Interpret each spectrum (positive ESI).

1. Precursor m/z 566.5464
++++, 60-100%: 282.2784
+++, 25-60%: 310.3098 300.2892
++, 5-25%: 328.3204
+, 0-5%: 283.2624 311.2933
Ion C36H72NO3+, likely [M+H]+ of C36H71NO3; structure open. Class: Fatty Acyls. Retention 61.8 min.
Chance of each structure for C36H71NO3 [M+H]+: N-hexadecanoyl-N-(2-hydroxyethyl)octadecanamide, CCCCCCCCCCCCCCCCCC(=O)N(CCO)C(=O)CCCCCCCCCCCCCCC: 0.06; CCCCCCCCCCCCCCCCCC(=O)NCCOC(=O)CCCCCCCCCCCCCCC (in silico): 0.03; CCCCCCCCCCCCCCCCCC(=O)OCCNC(=O)CCCCCCCCCCCCCCC (in silico): 0.03; not listed: 0.88
Annotated peaks: 282.2784: C18H36NO+; 283.2624: C18H35O2+; 300.2892: C18H38NO2+; 310.3098: C20H40NO+; 328.3204: C20H42NO2+

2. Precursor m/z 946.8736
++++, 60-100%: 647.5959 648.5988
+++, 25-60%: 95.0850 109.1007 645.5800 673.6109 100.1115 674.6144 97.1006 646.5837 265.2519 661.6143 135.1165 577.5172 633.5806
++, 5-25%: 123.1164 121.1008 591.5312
The ion is C60H116NO6+. Class: Glycerolipids. Retention 73.0 min.
Annotated peaks: 95.0850: C7H11+; 97.1006: C7H13+; 109.1007: C8H13+; 121.1008: C9H13+; 123.1164: C9H15+; 135.1165: C10H15+; 265.2519: C18H33O+; 577.5172: C37H69O4+; 591.5312: C38H71O4+; 633.5806: C41H77O4+; 645.5800: C42H77O4+; 647.5959: C42H79O4+; 661.6143: C43H81O4+; 673.6109: C44H81O4+

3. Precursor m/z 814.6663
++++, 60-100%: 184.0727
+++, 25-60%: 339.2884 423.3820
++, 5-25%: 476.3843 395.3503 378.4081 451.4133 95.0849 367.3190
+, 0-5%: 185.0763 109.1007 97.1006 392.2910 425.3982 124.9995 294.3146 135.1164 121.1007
The ion is C47H93NO7P+. Class: Glycerophospholipids. Retention 67.4 min.
Annotated peaks: 95.0849: C7H11+; 184.0727: C5H15NO4P+; 339.2884: C21H39O3+; 367.3190: C23H43O3+; 378.4081: C26H52N+; 395.3503: C25H47O3+; 423.3820: C27H51O3+; 451.4133: C29H55O3+; 476.3843: C26H55NO4P+

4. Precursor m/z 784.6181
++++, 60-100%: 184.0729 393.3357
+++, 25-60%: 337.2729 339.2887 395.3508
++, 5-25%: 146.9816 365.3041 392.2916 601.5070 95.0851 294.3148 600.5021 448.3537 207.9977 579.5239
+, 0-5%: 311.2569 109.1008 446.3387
The ion is C45H87NO7P+. Class: Glycerophospholipids. Retention 64.1 min.
Annotated peaks: 95.0851: C7H11+; 109.1008: C8H13+; 184.0729: C5H15NO4P+; 294.3148: C20H40N+; 311.2569: C19H35O3+; 337.2729: C21H37O3+; 339.2887: C21H39O3+; 365.3041: C23H41O3+; 392.2916: C20H43NO4P+; 393.3357: C25H45O3+; 395.3508: C25H47O3+; 446.3387: C24H49NO4P+; 448.3537: C24H51NO4P+

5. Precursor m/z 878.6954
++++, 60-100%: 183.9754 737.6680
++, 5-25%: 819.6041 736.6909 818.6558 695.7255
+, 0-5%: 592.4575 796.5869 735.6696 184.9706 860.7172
The ion is C52H97NO7P+. Class: Glycerophospholipids. Another ion of the same compound would help confirm this. Retention 64.0 min.

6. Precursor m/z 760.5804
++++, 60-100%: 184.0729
Ion C42H83NO8P+, likely [M+H]+ of C42H82NO8P; structure open. Class: Glycerophospholipids. Retention 73.9 min.
Annotated peaks: 184.0729: C5H15NO4P+

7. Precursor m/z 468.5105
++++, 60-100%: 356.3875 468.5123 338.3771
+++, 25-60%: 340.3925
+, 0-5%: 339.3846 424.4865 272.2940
Ion C31H66NO+, likely [M]+ of C31H66NO; structure open. Retention 70.2 min.
Annotated peaks: 338.3771: C23H48N+; 340.3925: C23H50N+; 356.3875: C23H50NO+; 424.4865: C29H62N+ (C2H4O lost); 468.5123: C31H66NO+ precursor

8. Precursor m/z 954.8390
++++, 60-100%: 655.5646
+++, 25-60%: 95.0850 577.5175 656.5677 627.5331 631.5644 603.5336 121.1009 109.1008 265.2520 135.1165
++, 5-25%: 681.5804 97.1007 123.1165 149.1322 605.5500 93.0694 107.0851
Level 3: TG 58:5 | C61H108O6 | [M+NH4]+. Retention 71.6 min.
Annotated peaks: 93.0694: C7H9+; 95.0850: C7H11+; 97.1007: C7H13+; 107.0851: C8H11+; 109.1008: C8H13+; 121.1009: C9H13+; 123.1165: C9H15+; 135.1165: C10H15+; 149.1322: C11H17+; 265.2520: C18H33O+; 577.5175: C37H69O4+; 603.5336: C39H71O4+; 605.5500: C39H73O4+; 627.5331: C41H71O4+; 631.5644: C41H75O4+; 655.5646: C43H75O4+; 681.5804: C45H77O4+

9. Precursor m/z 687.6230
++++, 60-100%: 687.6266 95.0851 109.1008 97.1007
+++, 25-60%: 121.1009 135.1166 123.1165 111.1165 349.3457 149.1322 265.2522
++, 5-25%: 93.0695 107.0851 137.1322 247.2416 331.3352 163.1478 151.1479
Best ion formula, uncertain: C45H83O4+. Retention 73.3 min.
Annotated peaks: 93.0695: C7H9+; 95.0851: C7H11+; 97.1007: C7H13+; 107.0851: C8H11+; 109.1008: C8H13+; 111.1165: C8H15+; 121.1009: C9H13+; 123.1165: C9H15+; 135.1166: C10H15+; 137.1322: C10H17+; 149.1322: C11H17+; 151.1479: C11H19+; 163.1478: C12H19+; 247.2416: C18H31+; 265.2522: C18H33O+; 331.3352: C24H43+; 349.3457: C24H45O+; 687.6266: C45H83O4+ precursor

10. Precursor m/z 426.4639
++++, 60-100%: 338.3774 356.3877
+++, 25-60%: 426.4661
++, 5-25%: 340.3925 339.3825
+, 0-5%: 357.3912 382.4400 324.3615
The ion is C28H60NO+. Class: Organonitrogen compounds. Retention 68.3 min.
Annotated peaks: 338.3774: C23H48N+ (C5H12O lost); 340.3925: C23H50N+ (C5H10O lost); 356.3877: C23H50NO+ (C5H10 lost); 382.4400: C26H56N+ (C2H4O lost); 426.4661: C28H60NO+ precursor

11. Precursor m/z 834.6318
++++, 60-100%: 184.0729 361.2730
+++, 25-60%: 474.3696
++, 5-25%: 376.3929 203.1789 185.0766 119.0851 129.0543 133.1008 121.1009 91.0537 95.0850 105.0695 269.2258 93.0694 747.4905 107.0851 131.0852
The ion is C49H89NO7P+. Class: Glycerophospholipids. Retention 63.4 min.
Annotated peaks: 91.0537: C7H7+; 93.0694: C7H9+; 95.0850: C7H11+; 105.0695: C8H9+; 107.0851: C8H11+; 119.0851: C9H11+; 121.1009: C9H13+; 129.0543: C6H9O3+; 131.0852: C10H11+; 133.1008: C10H13+; 184.0729: C5H15NO4P+; 203.1789: C15H23+; 269.2258: C20H29+; 361.2730: C23H37O3+; 376.3929: C26H50N+; 474.3696: C26H53NO4P+

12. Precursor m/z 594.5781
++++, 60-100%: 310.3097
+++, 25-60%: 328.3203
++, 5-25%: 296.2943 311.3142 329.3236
Ion C38H76NO3+, likely [M+H]+ of C38H75NO3; structure open. Class: Fatty Acyls. Retention 63.9 min.
Chance of each structure for C38H75NO3 [M+H]+: 2-(octadecanoylamino)ethyl octadecanoate, CCCCCCCCCCCCCCCCCC(=O)NCCOC(=O)CCCCCCCCCCCCCCCCC: 0.18; N-(2-hydroxyethyl)-N-octadecanoyloctadecanamide, CCCCCCCCCCCCCCCCCC(=O)N(CCO)C(=O)CCCCCCCCCCCCCCCCC: 0.03; not listed: 0.79
Annotated peaks: 296.2943: C19H38NO+; 310.3097: C20H40NO+; 328.3203: C20H42NO2+

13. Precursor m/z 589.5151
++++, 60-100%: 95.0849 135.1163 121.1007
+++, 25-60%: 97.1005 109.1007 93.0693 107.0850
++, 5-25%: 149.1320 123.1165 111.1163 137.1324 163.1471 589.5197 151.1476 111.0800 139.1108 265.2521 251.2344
The ion is C38H69O4+. Class: Glycerolipids. Retention 71.0 min.
Annotated peaks: 93.0693: C7H9+; 95.0849: C7H11+; 97.1005: C7H13+; 107.0850: C8H11+; 109.1007: C8H13+; 111.0800: C7H11O+; 111.1163: C8H15+; 121.1007: C9H13+; 123.1165: C9H15+; 135.1163: C10H15+; 137.1324: C10H17+; 139.1108: C9H15O+; 149.1320: C11H17+; 151.1476: C11H19+; 163.1471: C12H19+; 265.2521: C18H33O+; 589.5197: C38H69O4+ precursor

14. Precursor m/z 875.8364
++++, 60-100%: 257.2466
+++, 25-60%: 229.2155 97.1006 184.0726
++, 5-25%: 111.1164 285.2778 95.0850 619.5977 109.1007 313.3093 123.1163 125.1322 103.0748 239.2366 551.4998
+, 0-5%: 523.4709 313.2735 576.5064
Ion C57H111O5+, likely [M+H]+ of C57H110O5; structure open. Class: Glycerolipids. Retention 73.6 min.
Annotated peaks: 95.0850: C7H11+; 97.1006: C7H13+; 103.0748: C5H11O2+; 109.1007: C8H13+; 111.1164: C8H15+; 123.1163: C9H15+; 125.1322: C9H17+; 184.0726: C9H12O4+•; 229.2155: C14H29O2+; 239.2366: C16H31O+; 257.2466: C16H33O2+; 285.2778: C18H37O2+; 313.3093: C20H41O2+; 523.4709: C33H63O4+; 551.4998: C35H67O4+; 619.5977: C41H79O3+

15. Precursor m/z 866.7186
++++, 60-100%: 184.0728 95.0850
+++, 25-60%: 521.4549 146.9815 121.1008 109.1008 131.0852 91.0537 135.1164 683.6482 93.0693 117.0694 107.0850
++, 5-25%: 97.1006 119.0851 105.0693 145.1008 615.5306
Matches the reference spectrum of TG 52:7: C55H92O6, ion [M+NH4]+. Sum composition; the individual chains are not resolved. Retention 68.6 min.
Annotated peaks: 91.0537: C7H7+; 93.0693: C7H9+; 95.0850: C7H11+; 97.1006: C7H13+; 105.0693: C8H9+; 107.0850: C8H11+; 109.1008: C8H13+; 117.0694: C9H9+; 119.0851: C9H11+; 121.1008: C9H13+; 131.0852: C10H11+; 135.1164: C10H15+; 145.1008: C11H13+; 184.0728: C9H12O4+•; 521.4549: C33H61O4+; 683.6482: C50H83+

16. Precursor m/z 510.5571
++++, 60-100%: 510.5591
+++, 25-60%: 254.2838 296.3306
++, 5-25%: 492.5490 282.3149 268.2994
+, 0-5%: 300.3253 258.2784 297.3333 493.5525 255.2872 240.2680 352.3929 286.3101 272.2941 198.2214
Ion C34H72NO+, likely [M+H]+ of C34H71NO; structure open. Class: Organonitrogen compounds. Retention 64.7 min.
Annotated peaks: 254.2838: C17H36N+; 258.2784: C16H36NO+; 268.2994: C18H38N+; 282.3149: C19H40N+; 296.3306: C20H42N+; 300.3253: C19H42NO+; 492.5490: C34H70N+ (H2O lost); 510.5591: C34H72NO+ precursor

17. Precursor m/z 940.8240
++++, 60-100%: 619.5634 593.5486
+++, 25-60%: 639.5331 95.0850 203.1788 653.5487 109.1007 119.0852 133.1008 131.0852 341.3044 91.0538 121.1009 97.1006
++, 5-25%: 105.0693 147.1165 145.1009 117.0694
Lipid: TG 57:5 (C60H106O6, [M+NH4]+). Retention 71.7 min.
Annotated peaks: 91.0538: C7H7+; 95.0850: C7H11+; 97.1006: C7H13+; 105.0693: C8H9+; 109.1007: C8H13+; 117.0694: C9H9+; 119.0852: C9H11+; 121.1009: C9H13+; 131.0852: C10H11+; 133.1008: C10H13+; 145.1009: C11H13+; 147.1165: C11H15+; 203.1788: C15H23+; 341.3044: C21H41O3+; 593.5486: C38H73O4+; 619.5634: C40H75O4+; 639.5331: C42H71O4+; 653.5487: C43H73O4+

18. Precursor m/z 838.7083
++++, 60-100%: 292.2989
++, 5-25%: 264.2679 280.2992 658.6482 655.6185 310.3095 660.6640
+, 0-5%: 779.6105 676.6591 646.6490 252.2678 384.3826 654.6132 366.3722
Ion C50H96NO8+, likely [M+H]+ of C50H95NO8; structure open. Class: Sphingolipids. Retention 64.8 min.
Annotated peaks: 264.2679: C18H34N+; 280.2992: C19H38N+; 292.2989: C20H38N+; 310.3095: C20H40NO+; 655.6185: C41H83O5+; 658.6482: C44H84NO2+; 660.6640: C44H86NO2+

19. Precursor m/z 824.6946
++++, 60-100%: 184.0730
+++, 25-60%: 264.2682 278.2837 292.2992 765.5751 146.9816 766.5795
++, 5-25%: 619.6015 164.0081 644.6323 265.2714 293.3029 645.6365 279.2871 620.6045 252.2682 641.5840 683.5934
[M+H]+ of HexCer 43:2;O2, C49H93NO8 (rule-based lipid annotation). Retention 63.8 min.
Annotated peaks: 252.2682: C17H34N+; 264.2682: C18H34N+; 278.2837: C19H36N+; 292.2992: C20H38N+; 619.6015: C41H79O3+; 644.6323: C43H82NO2+

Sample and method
Organism: Homo sapiens
MS platform: LTQ Orbitrap Velos
Preparation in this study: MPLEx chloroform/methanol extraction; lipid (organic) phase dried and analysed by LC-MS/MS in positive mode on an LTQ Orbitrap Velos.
Treatment: MERS-CoV delta35 mutant infection
Material: Calu-3 2B4 cells
Time: 0 hours
Method: lipidomics, positive mode
Study: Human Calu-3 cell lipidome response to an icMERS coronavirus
